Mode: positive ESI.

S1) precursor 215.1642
201.148 100 C11H21O3+ (CH2 lost)
95.086 84 C7H11+ (C5H12O3 lost)
81.070 82 C6H9+ (C6H14O3 lost)
137.132 76 C10H17+ (C2H6O3 lost)
147.117 37 C11H15+ (CH8O3 lost)
83.085 28 C6H11+ (C6H12O3 lost)
107.086 21 C8H11+ (C4H12O3 lost)
97.101 19 C7H13+ (C5H10O3 lost)
55.054 17 C4H7+ (C8H16O3 lost)
71.049 17 C4H7O+ (C8H16O2 lost)
67.054 15 C5H7+ (C7H16O3 lost)
69.070 14 C5H9+ (C7H14O3 lost)
105.070 14 C8H9+ (C4H14O3 lost)
73.065 12 C4H9O+ (C8H14O2 lost)
155.143 10 C10H19O+ (C2H4O2 lost)
151.938 10
79.054 10 C6H7+ (C6H16O3 lost)
165.127 10 C11H17O+ (CH6O2 lost)
Annotation?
Ion C12H23O3+, likely [M+H]+ of C12H22O3; structure open. RT = 3.7 min

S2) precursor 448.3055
337.253 100 C24H33O+ (C2H9NO4 lost)
412.285 74 C26H38NO3+ (2 H2O lost)
430.295 68 C26H40NO4+ (H2O lost)
355.263 58 C24H35O2+ (C2H7NO3 lost)
76.039 34 C2H6NO2+
319.242 32 C24H31+ (C2H11NO5 lost)
213.164 22 C16H21+
159.117 18 C12H15+
107.086 14 C8H11+
133.101 14 C10H13+
69.034 12
158.081 12 C7H12NO3+
93.070 12 C7H9+
95.086 11 C7H11+
147.117 11 C11H15+
171.117 11 C13H15+
199.148 11 C15H19+
81.070 11 C6H9+
Annotation?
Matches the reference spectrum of glycocholic acid. Formula C26H43NO6, ion [M+H-H2O]+, structure CC(CCC(=O)NCC(=O)O)C1CCC2C3C(O)CC4CC(O)CCC4(C)C3CC(O)C12C. Could also be glycohyocholic acid (CC(CCC(=O)NCC(=O)O)C1CCC2C3C(O)C(O)C4CC(O)CCC4(C)C3CCC12C). (Lipids and lipid-like molecules > Steroids and steroid derivatives). RT = 3.5 min

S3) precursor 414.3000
414.300 100 precursor
339.268 66 C24H35O+ (C2H5NO2 lost)
76.039 56 C2H6NO2+
321.258 45 C24H33+ (C2H7NO3 lost)
215.179 35 C16H23+ (C10H17NO3 lost)
107.085 32 C8H11+
95.085 26 C7H11+
81.070 25 C6H9+
119.085 25 C9H11+
135.117 25 C10H15+
133.101 24 C10H13+
158.081 23 C7H12NO3+
109.101 23 C8H13+
161.132 22 C12H17+
121.101 22
147.117 22 C11H15+
211.148 21 C16H19+
201.163 19 C15H21+
Identity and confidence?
Composition C26H40NO3+; not identified further. Likely class: Steroids and steroid derivatives. RT = 3.6 min

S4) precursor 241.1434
139.112 100 C9H15O+ (C4H6O3 lost)
209.060 98
163.112 93 C11H15O+ (C2H6O3 lost)
191.106 82 C12H15O2+ (CH6O2 lost)
227.128 82 C12H19O4+ (CH2 lost)
223.169 72
181.122 67 C11H17O2+ (C2H4O2 lost)
121.101 61
209.117 59 C12H17O3+ (CH4O lost)
167.107 56 C10H15O2+ (C3H6O2 lost)
93.070 52 C7H9+ (C6H12O4 lost)
97.065 51 C6H9O+ (C7H12O3 lost)
95.086 50 C7H11+ (C6H10O4 lost)
153.127 50 C10H17O+ (C3H4O3 lost)
111.044 48 C6H7O2+ (C7H14O2 lost)
81.070 47 C6H9+ (C7H12O4 lost)
145.101 43 C11H13+ (C2H8O4 lost)
107.085 42 C8H11+ (C5H10O4 lost)
Best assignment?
Composition C13H21O4+; not identified further. RT = 3.4 min

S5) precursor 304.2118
209.154 100 C13H21O2+ (C2H9NO3 lost)
177.127 97 C12H17O+ (C3H13NO4 lost)
255.159 54 C14H23O4+ (CH7NO lost)
159.117 47 C12H15+ (C3H15NO5 lost)
81.070 39 C6H9+
241.143 38 C13H21O4+ (C2H9NO lost)
223.133 34 C13H19O3+ (C2H11NO2 lost)
95.086 31 C7H11+
67.054 24 C5H7+
135.117 24 C10H15+ (C5H15NO5 lost)
237.149 23 C14H21O3+ (CH9NO2 lost)
205.122 21 C13H17O2+ (C2H13NO3 lost)
113.060 21 C6H9O2+ (C9H21NO3 lost)
93.070 20 C7H9+
125.060 18 C7H9O2+ (C8H21NO3 lost)
149.133 17 C11H17+ (C4H13NO5 lost)
111.044 17 C6H7O2+ (C9H23NO3 lost)
153.127 15 C10H17O+ (C5H13NO4 lost)
What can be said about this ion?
Ion C15H30NO5+, likely [M+NH4]+ of C15H26O5; structure open. RT = 3.6 min

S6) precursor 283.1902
149.096 100 C10H13O+ (C6H14O3 lost)
121.065 62 C8H9O+ (C8H18O3 lost)
89.060 37
133.086 14
59.049 14 C3H7O+
91.054 12 C7H7+ (C9H20O4 lost)
93.070 11 C7H9+ (C9H18O4 lost)
109.065 11 C7H9O+ (C9H18O3 lost)
121.101 8
95.085 7 C7H11+ (C9H16O4 lost)
81.070 7 C6H9+
107.049 5 C7H7O+ (C9H20O3 lost)
109.101 5 C8H13+ (C8H14O4 lost)
107.085 5 C8H11+ (C8H16O4 lost)
247.169 5 C16H23O2+ (2 H2O lost)
57.034 4 C3H5O+
67.054 4 C5H7+
69.070 4
What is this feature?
Ion C16H27O4+, likely [M+H]+ of C16H26O4; structure open. RT = 3.6 min

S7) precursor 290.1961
227.128 100 C12H19O4+ (C2H9NO lost)
163.112 89 C11H15O+ (C3H13NO4 lost)
241.143 87 C13H21O4+ (CH7NO lost)
209.117 86 C12H17O3+ (C2H11NO2 lost)
195.138 65 C12H19O2+ (C2H9NO3 lost)
191.106 42 C12H15O2+ (C2H13NO3 lost)
111.044 33 C6H7O2+ (C8H21NO3 lost)
121.101 32
125.060 32 C7H9O2+ (C7H19NO3 lost)
135.117 29 C10H15+ (C4H13NO5 lost)
145.101 23 C11H13+ (C3H15NO5 lost)
81.070 23 C6H9+
139.112 22 C9H15O+ (C5H13NO4 lost)
67.054 22 C5H7+
85.065 21 C5H9O+
223.133 21 C13H19O3+ (CH9NO2 lost)
181.122 20 C11H17O2+ (C3H11NO3 lost)
167.107 18
What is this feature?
Ion C14H28NO5+, likely [M+NH4]+ of C14H24O5; structure open. RT = 3.3 min

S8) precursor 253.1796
221.154 100 C14H21O2+ (CH4O lost)
253.180 86 precursor
175.148 78 C13H19+ (C2H6O3 lost)
119.086 69 C9H11+ (C6H14O3 lost)
81.070 61 C6H9+ (C9H16O3 lost)
95.086 60 C7H11+ (C8H14O3 lost)
133.101 49 C10H13+ (C5H12O3 lost)
193.159 44 C13H21O+ (C2H4O2 lost)
203.143 38 C14H19O+ (CH6O2 lost)
67.054 36 C5H7+ (C10H18O3 lost)
93.070 35 C7H9+ (C8H16O3 lost)
109.101 34 C8H13+ (C7H12O3 lost)
137.096 33 C9H13O+ (C6H12O2 lost)
121.101 30
105.070 30 C8H9+ (C7H16O3 lost)
107.086 29 C8H11+ (C7H14O3 lost)
85.065 28 C5H9O+ (C10H16O2 lost)
235.170 27 C15H23O2+ (H2O lost)
Annotation?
Composition C15H25O3+; not identified further. RT = 3.7 min

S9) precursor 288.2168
175.148 100 C13H19+ (C2H11NO4 lost)
239.164 89 C14H23O3+ (CH7NO lost)
95.086 46 C7H11+ (C8H19NO4 lost)
221.154 37 C14H21O2+ (CH9NO2 lost)
81.070 32 C6H9+
111.080 28 C7H11O+ (C8H19NO3 lost)
193.158 26 C13H21O+ (C2H9NO3 lost)
189.112 25 C9H17O4+ (C6H13N lost)
109.101 24 C8H13+ (C7H17NO4 lost)
93.070 21 C7H9+ (C8H21NO4 lost)
83.086 19 C6H11+
135.117 18 C10H15+ (C5H15NO4 lost)
253.180 17 C15H25O3+ (H2O + NH3 lost)
67.054 17 C5H7+
97.065 16 C6H9O+ (C9H21NO3 lost)
175.097 15 C8H15O4+ (C7H15N lost)
121.101 15
179.143 14 C12H19O+ (C3H11NO3 lost)
What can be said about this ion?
Ion C15H30NO4+, likely [M+NH4]+ of C15H26O4; structure open. RT = 3.4 min

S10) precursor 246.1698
215.128 100 C11H19O4+ (CH5N lost)
133.101 44 C10H13+ (C2H11NO4 lost)
151.112 38 C10H15O+ (C2H9NO3 lost)
211.133 35 C12H19O3+ (H2O + NH3 lost)
179.106 29 C11H15O2+ (CH9NO2 lost)
161.096 14 C11H13O+ (CH11NO3 lost)
109.101 14 C8H13+ (C4H11NO4 lost)
197.117 11 C11H17O3+ (CH7NO lost)
229.144 10 C12H21O4+ (NH3 lost)
183.138 8 C11H19O2+ (CH5NO2 lost)
91.054 7 C7H7+ (C5H17NO4 lost)
107.085 7 C8H11+ (C4H13NO4 lost)
119.085 7 C9H11+ (C3H13NO4 lost)
105.070 6 C8H9+ (C4H15NO4 lost)
67.054 6 C5H7+ (C7H17NO4 lost)
58.065 5
81.070 5 C6H9+ (C6H15NO4 lost)
169.122 5 C10H17O2+ (C2H7NO2 lost)
What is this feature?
Composition C12H24NO4+; not identified further. RT = 3.2 min

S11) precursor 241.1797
163.112 100 C11H15O+ (C3H10O2 lost)
209.060 95
139.112 91 C9H15O+ (C5H10O2 lost)
227.128 80
223.169 80 C14H23O2+ (H2O lost)
191.107 77
209.117 72
181.122 69 C11H17O2+ (C3H8O lost)
121.101 63
111.044 62 C6H7O2+ (C8H18O lost)
93.070 57 C7H9+ (C7H16O3 lost)
95.086 56 C7H11+ (C7H14O3 lost)
167.107 56 C10H15O2+ (C4H10O lost)
97.065 54 C6H9O+ (C8H16O2 lost)
81.070 53 C6H9+ (C8H16O3 lost)
147.117 50 C11H15+ (C3H10O3 lost)
153.128 50 C10H17O+ (C4H8O2 lost)
135.117 45 C10H15+ (C4H10O3 lost)
Identity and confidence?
Composition C14H25O3+; not identified further. RT = 3.4 min

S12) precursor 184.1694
184.169 100 precursor
69.070 92 C5H9+ (C6H13NO lost)
83.085 48 C6H11+ (C5H11NO lost)
167.143 43 C11H19O+ (NH3 lost)
142.159 41 C9H20N+ (C2H2O lost)
149.133 36 C11H17+ (H2O + NH3 lost)
125.132 32 C9H17+ (C2H5NO lost)
57.070 26 C4H9+ (C7H13NO lost)
106.037 24
55.054 22 C4H7+ (C7H15NO lost)
105.034 21
81.070 21 C6H9+ (C5H13NO lost)
107.085 21 C8H11+ (C3H11NO lost)
95.086 21 C7H11+ (C4H11NO lost)
100.076 18 C5H10NO+ (C6H12 lost)
114.091 17 C6H12NO+ (C5H10 lost)
109.101 15 C8H13+ (C3H9NO lost)
111.080 15 C7H11O+ (C4H11N lost)
Annotation?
Composition C11H22NO+; not identified further. RT = 3.6 min.
Chance of each structure for C11H23NO2 [M+H-H2O]+: 3-hydroxyundecanamide, CCCCCCCCC(O)CC(N)=O, p=23% | other, p=77%

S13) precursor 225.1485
225.148 100 precursor
95.086 39 C7H11+ (C6H10O3 lost)
147.117 35 C11H15+ (C2H6O3 lost)
193.122 33 C12H17O2+ (CH4O lost)
165.127 33 C11H17O+ (C2H4O2 lost)
81.070 28 C6H9+ (C7H12O3 lost)
133.101 20 C10H13+ (C3H8O3 lost)
151.112 20 C10H15O+ (C3H6O2 lost)
197.153 20 C12H21O2+ (CO lost)
105.070 19 C8H9+ (C5H12O3 lost)
119.085 19 C9H11+ (C4H10O3 lost)
207.138 18 C13H19O2+ (H2O lost)
67.054 17 C5H7+ (C8H14O3 lost)
93.070 16 C7H9+ (C6H12O3 lost)
109.101 16 C8H13+ (C5H8O3 lost)
107.085 15 C8H11+ (C5H10O3 lost)
123.080 14 C8H11O+ (C5H10O2 lost)
57.034 13 C3H5O+ (C10H16O2 lost)
Identity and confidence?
Composition C13H21O3+; not identified further. RT = 3.3 min

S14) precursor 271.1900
239.164 100
95.086 88 C7H11+ (C8H16O4 lost)
235.169 87 C15H23O2+ (2 H2O lost)
133.101 77 C10H13+ (C5H14O4 lost)
221.154 72
81.070 69 C6H9+ (C9H18O4 lost)
93.070 64 C7H9+ (C8H18O4 lost)
119.085 63 C9H11+ (C6H16O4 lost)
175.148 59 C13H19+ (C2H8O4 lost)
109.101 59 C8H13+ (C7H14O4 lost)
271.189 58 precursor
189.163 53 C14H21+ (CH6O4 lost)
161.133 51 C12H17+ (C3H10O4 lost)
67.054 50 C5H7+
107.086 50 C8H11+ (C7H16O4 lost)
121.101 48
207.138 48
211.169 45
Annotation?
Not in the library, but it fragments like Nephrosteranic acid (CCCCCCCCCCCC1OC(=O)C(C)C1C(=O)O) offset by -28.0313 = -C2H4. 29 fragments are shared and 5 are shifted. That gives C15H26O4 ([M+H]+). The link is tentative. RT = 3.6 min

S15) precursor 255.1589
167.143 100 C11H19O+ (C3H4O3 lost)
95.086 69 C7H11+ (C7H12O4 lost)
81.070 56 C6H9+ (C8H14O4 lost)
107.086 51 C8H11+ (C6H12O4 lost)
111.044 49 C6H7O2+ (C8H16O2 lost)
97.065 48 C6H9O+ (C8H14O3 lost)
93.070 46 C7H9+ (C7H14O4 lost)
255.158 40 precursor
83.049 40 C5H7O+ (C9H16O3 lost)
195.138 38 C12H19O2+ (C2H4O2 lost)
121.101 38
237.148 37 C14H21O3+ (H2O lost)
67.054 35 C5H7+ (C9H16O4 lost)
109.101 33 C8H13+ (C6H10O4 lost)
79.054 32 C6H7+ (C8H16O4 lost)
149.133 29 C11H17+ (C3H6O4 lost)
177.127 28 C12H17O+ (C2H6O3 lost)
147.117 28 C11H15+ (C3H8O4 lost)
What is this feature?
Composition C14H23O4+; not identified further. RT = 3.3 min

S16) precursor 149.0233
149.023 100 precursor
121.028 27 C7H5O2+ (CO lost)
121.065 12
65.039 10 C5H5+ (C3O3 lost)
93.070 8
107.086 5
93.033 5 C6H5O+ (C2O2 lost)
111.044 4
121.039 4
121.101 3
91.054 3
79.054 2
81.070 2
109.065 2
107.049 1
98.036 1
67.054 1
69.070 1
Annotation?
Composition C8H5O3+; not identified further. RT = 3.6 min

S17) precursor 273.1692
163.112 100 C11H15O+ (C3H10O4 lost)
209.117 37 C12H17O3+ (C2H8O2 lost)
195.138 36 C12H19O2+ (C2H6O3 lost)
273.166 34
125.060 31 C7H9O2+ (C7H16O3 lost)
111.044 31 C6H7O2+ (C8H18O3 lost)
135.117 30 C10H15+ (C4H10O5 lost)
67.054 30 C5H7+
227.128 29 C12H19O4+ (C2H6O lost)
121.101 29
81.070 26 C6H9+ (C8H16O5 lost)
191.106 25 C12H15O2+ (C2H10O3 lost)
145.101 25 C11H13+ (C3H12O5 lost)
85.065 19 C5H9O+ (C9H16O4 lost)
93.070 17 C7H9+ (C7H16O5 lost)
95.086 15 C7H11+ (C7H14O5 lost)
79.054 15 C6H7+ (C8H18O5 lost)
97.065 13 C6H9O+ (C8H16O4 lost)
Best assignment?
Ion C14H25O5+, likely [M+H]+ of C14H24O5; structure open. RT = 3.4 min

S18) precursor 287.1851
177.127 100 C12H17O+ (C3H10O4 lost)
159.117 66 C12H15+ (C3H12O5 lost)
209.154 51 C13H21O2+ (C2H6O3 lost)
81.070 48 C6H9+
67.054 37 C5H7+
95.086 36 C7H11+ (C8H16O5 lost)
135.117 34 C10H15+ (C5H12O5 lost)
241.143 30 C13H21O4+ (C2H6O lost)
223.133 29 C13H19O3+ (C2H8O2 lost)
93.070 28 C7H9+ (C8H18O5 lost)
111.044 26 C6H7O2+ (C9H20O3 lost)
205.122 26 C13H17O2+ (C2H10O3 lost)
139.075 25 C8H11O2+ (C7H16O3 lost)
153.128 25 C10H17O+ (C5H10O4 lost)
149.133 17 C11H17+ (C4H10O5 lost)
133.101 16 C10H13+ (C5H14O5 lost)
97.065 14 C6H9O+ (C9H18O4 lost)
131.086 12 C10H11+ (C5H16O5 lost)
Annotation?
Ion C15H27O5+, likely [M+H]+ of C15H26O5; structure open. RT = 3.6 min

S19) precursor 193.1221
165.127 100 C11H17O+ (CO lost)
193.122 90 precursor
147.117 48 C11H15+ (CH2O2 lost)
81.070 38 C6H9+ (C6H8O2 lost)
95.086 33 C7H11+ (C5H6O2 lost)
105.070 25 C8H9+ (C4H8O2 lost)
119.085 24 C9H11+ (C3H6O2 lost)
133.101 23 C10H13+ (C2H4O2 lost)
109.065 21 C7H9O+ (C5H8O lost)
175.112 20 C12H15O+ (H2O lost)
91.054 18 C7H7+ (C5H10O2 lost)
67.054 16 C5H7+ (C7H10O2 lost)
123.080 15 C8H11O+ (C4H6O lost)
93.070 14 C7H9+ (C5H8O2 lost)
107.085 14 C8H11+ (C4H6O2 lost)
175.148 12
109.101 12 C8H13+ (C4H4O2 lost)
123.117 11 C9H15+ (C3H2O2 lost)
What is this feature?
Composition C12H17O2+; not identified further. RT = 3.4 min

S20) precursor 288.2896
288.290 100 precursor
106.086 28
239.164 17
57.070 15 C4H9+
88.076 13
211.169 9
71.086 9 C5H11+
70.065 6
85.101 5 C6H13+
221.154 4
178.131 3
95.086 3 C7H11+ (C10H27NO2 lost)
81.070 3 C6H9+
175.148 3
121.101 3
57.034 2 C3H5O+
93.070 2 C7H9+ (C10H29NO2 lost)
67.054 2 C5H7+
Identity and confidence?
Composition C17H38NO2+; not identified further. RT = 3.6 min

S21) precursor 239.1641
89.060 100
239.165 37 precursor
133.086 30
207.138 26 C13H19O2+ (CH4O lost)
179.143 18 C12H19O+ (C2H4O2 lost)
211.169 18 C13H23O2+ (CO lost)
81.070 17 C6H9+ (C8H14O3 lost)
161.133 17 C12H17+ (C2H6O3 lost)
95.086 15 C7H11+ (C7H12O3 lost)
57.034 13 C3H5O+ (C11H18O2 lost)
121.101 13
147.117 13 C11H15+ (C3H8O3 lost)
119.086 12 C9H11+ (C5H12O3 lost)
93.070 12 C7H9+ (C7H14O3 lost)
189.127 11 C13H17O+ (CH6O2 lost)
175.148 10 C13H19+ (CH2O2 + H2O lost)
105.070 10 C8H9+ (C6H14O3 lost)
133.101 9 C10H13+ (C4H10O3 lost)
What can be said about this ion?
Composition C14H23O3+; not identified further. RT = 3.6 min

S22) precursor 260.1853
193.122 100 C12H17O2+ (CH9NO2 lost)
225.149 58 C13H21O3+ (H2O + NH3 lost)
165.127 42 C11H17O+ (C2H9NO3 lost)
147.117 28 C11H15+ (C2H11NO4 lost)
229.144 22 C12H21O4+ (CH5N lost)
151.112 16 C10H15O+ (C3H11NO3 lost)
197.153 15 C12H21O2+ (CH5NO2 lost)
175.112 15 C12H15O+ (CH11NO3 lost)
211.133 14 C12H19O3+ (CH7NO lost)
81.070 10 C6H9+ (C7H17NO4 lost)
243.159 9 C13H23O4+ (NH3 lost)
123.117 9 C9H15+ (C4H11NO4 lost)
133.101 9 C10H13+ (C3H13NO4 lost)
105.070 7 C8H9+ (C5H17NO4 lost)
95.086 6 C7H11+ (C6H15NO4 lost)
107.086 6 C8H11+ (C5H15NO4 lost)
119.085 5 C9H11+ (C4H15NO4 lost)
207.138 5 C13H19O2+ (2 H2O + NH3 lost)
Best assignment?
Composition C13H26NO4+; not identified further. RT = 3.3 min

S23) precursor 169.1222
151.112 100 C10H15O+ (H2O lost)
81.070 85 C6H9+ (C4H8O2 lost)
123.117 84 C9H15+ (CH2O2 lost)
95.086 39 C7H11+ (C3H6O2 lost)
109.101 32 C8H13+ (C2H4O2 lost)
169.122 23 precursor
67.054 22 C5H7+ (C5H10O2 lost)
109.065 20 C7H9O+ (C3H8O lost)
69.070 17 C5H9+ (C5H8O2 lost)
107.086 14 C8H11+ (C2H6O2 lost)
93.070 13 C7H9+ (C3H8O2 lost)
133.101 12 C10H13+ (2 H2O lost)
71.049 12 C4H7O+ (C6H10O lost)
57.034 12 C3H5O+ (C7H12O lost)
57.070 12 C4H9+ (C6H8O2 lost)
55.054 11 C4H7+ (C6H10O2 lost)
85.065 10 C5H9O+ (C5H8O lost)
151.148 10
What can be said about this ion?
Composition C10H17O2+; not identified further. RT = 3.3 min

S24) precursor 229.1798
95.086 100 C7H11+ (C6H14O3 lost)
109.101 78 C8H13+ (C5H12O3 lost)
229.179 65 precursor
81.070 61 C6H9+ (C7H16O3 lost)
83.085 60 C6H11+ (C7H14O3 lost)
69.070 37 C5H9+ (C8H16O3 lost)
165.164 33
67.054 28 C5H7+ (C8H18O3 lost)
175.148 28 C13H19+ (3 H2O lost)
55.055 24 C4H7+ (C9H18O3 lost)
133.101 23 C10H13+ (C3H12O3 lost)
147.117 20 C11H15+ (C2H10O3 lost)
123.117 19 C9H15+ (C4H10O3 lost)
71.049 19 C4H7O+ (C9H18O2 lost)
119.086 18 C9H11+ (C4H14O3 lost)
97.101 17 C7H13+ (C6H12O3 lost)
135.117 17 C10H15+ (C3H10O3 lost)
93.070 17 C7H9+ (C6H16O3 lost)
Annotation?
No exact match. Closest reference: 12-Hydroxy lauric acid, O=C(O)CCCCCCCCCCCO ([M+H]+ 217.1798), shifted by +12.0000 (+C). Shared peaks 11, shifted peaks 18. Ion C13H25O3+, neutral C13H24O3. Treat the relationship as a lead only. RT = 3.5 min

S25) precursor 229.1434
229.143 100 precursor
147.117 83 C11H15+ (CH6O4 lost)
81.070 49 C6H9+ (C6H12O4 lost)
165.127 40 C11H17O+ (CH2O2 + H2O lost)
95.086 32 C7H11+ (C5H10O4 lost)
123.117 27 C9H15+ (C3H6O4 lost)
109.101 25 C8H13+ (C4H8O4 lost)
119.085 24 C9H11+ (C3H10O4 lost)
105.070 21 C8H9+ (C4H12O4 lost)
175.112 21 C12H15O+ (3 H2O lost)
67.054 19 C5H7+ (C7H14O4 lost)
83.085 18 C6H11+ (C6H10O4 lost)
157.101 17 C12H13+ (H8O4 lost)
133.101 17 C10H13+ (C2H8O4 lost)
91.054 16 C7H7+ (C5H14O4 lost)
69.070 16 C5H9+ (C7H12O4 lost)
121.101 15
97.065 11 C6H9O+ (C6H12O3 lost)
Which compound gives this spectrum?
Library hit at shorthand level: FA 12:2;O2 | C12H20O4 | [M+H]+. Class: fatty acid. RT = 3.5 min

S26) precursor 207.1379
179.143 100 C12H19O+ (CO lost)
207.138 79 precursor
121.065 53 C8H9O+ (C5H10O lost)
161.133 41 C12H17+ (CH2O2 lost)
149.096 39 C10H13O+ (C3H6O lost)
119.086 34 C9H11+ (C4H8O2 lost)
105.070 33 C8H9+ (C5H10O2 lost)
95.086 31 C7H11+ (C6H8O2 lost)
84.960 28
81.070 27 C6H9+ (C7H10O2 lost)
91.054 26 C7H7+ (C6H12O2 lost)
133.101 20 C10H13+ (C3H6O2 lost)
147.117 20 C11H15+ (C2H4O2 lost)
123.080 20 C8H11O+ (C5H8O lost)
189.127 20 C13H17O+ (H2O lost)
109.065 19 C7H9O+ (C6H10O lost)
93.070 19 C7H9+ (C6H10O2 lost)
67.054 18 C5H7+ (C8H12O2 lost)
What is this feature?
Composition C13H19O2+; not identified further. RT = 3.7 min

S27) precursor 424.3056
371.258 100 C24H35O3+ (2 H2O + NH3 lost)
353.248 35 C24H33O2+ (H9NO3 lost)
335.237 13 C24H31O+ (H11NO4 lost)
145.101 3
211.148 3
159.117 3
95.086 3
119.085 3
199.148 3
157.101 3
107.086 2
245.154 2
259.170 2
101.060 2
185.132 2
93.070 2
121.101 2
171.117 2
Best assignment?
Composition C24H42NO5+; not identified further. Likely class: Steroids and steroid derivatives. RT = 3.4 min

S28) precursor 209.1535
209.154 100 precursor
111.044 11 C6H7O2+ (C7H14 lost)
93.070 10 C7H9+ (C6H12O2 lost)
83.049 9 C5H7O+ (C8H14O lost)
153.070 8
81.070 8 C6H9+ (C7H12O2 lost)
67.054 8 C5H7+ (C8H14O2 lost)
135.117 8 C10H15+ (C3H6O2 lost)
107.086 7 C8H11+ (C5H10O2 lost)
57.070 7 C4H9+ (C9H12O2 lost)
193.122 7 C12H17O2+ (CH4 lost)
95.086 6 C7H11+ (C6H10O2 lost)
111.080 5 C7H11O+ (C6H10O lost)
153.139 5
149.133 5 C11H17+ (C2H4O2 lost)
181.135 5
163.112 5 C11H15O+ (C2H6O lost)
121.101 5
What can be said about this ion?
Composition C13H21O2+; not identified further. RT = 3.5 min

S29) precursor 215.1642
95.086 100 C7H11+ (C5H12O3 lost)
215.164 51 precursor
81.070 50 C6H9+ (C6H14O3 lost)
109.101 40 C8H13+ (C4H10O3 lost)
151.148 38 C11H19+ (CH2O2 + H2O lost)
69.070 36 C5H9+ (C7H14O3 lost)
83.085 31 C6H11+ (C6H12O3 lost)
121.101 21
161.133 20 C12H17+ (3 H2O lost)
67.054 19 C5H7+ (C7H16O3 lost)
71.049 15 C4H7O+ (C8H16O2 lost)
119.085 14 C9H11+ (C3H12O3 lost)
133.101 14 C10H13+ (C2H10O3 lost)
55.054 12 C4H7+ (C8H16O3 lost)
93.070 11 C7H9+ (C5H14O3 lost)
105.070 11 C8H9+ (C4H14O3 lost)
137.096 11
205.061 10
Identity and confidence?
Level 3: related to the [M+H-H2O]+ ion of Dodecanedioic acid, O=C(O)CCCCCCCCCCC(=O)O, with +H2 (+2.0157 Da). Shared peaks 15, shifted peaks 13. Ion formula C12H23O3+. Most simply two more hydrogens (a reduced form), position undetermined. The scaffold is a hypothesis. RT = 3.3 min

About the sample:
Species: Labrenzia alba
Mass spectrometer: Q Exactive Plus
Preparation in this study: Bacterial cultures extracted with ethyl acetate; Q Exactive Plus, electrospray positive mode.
Sample metadata: method: Q Exactive Plus, positive ESI; extract: ethyl acetate; material: bacterial culture extract from marine coral isolate
Study: 18 Bacterial Strains 03092020
Tags: marine, bacteria
Accession: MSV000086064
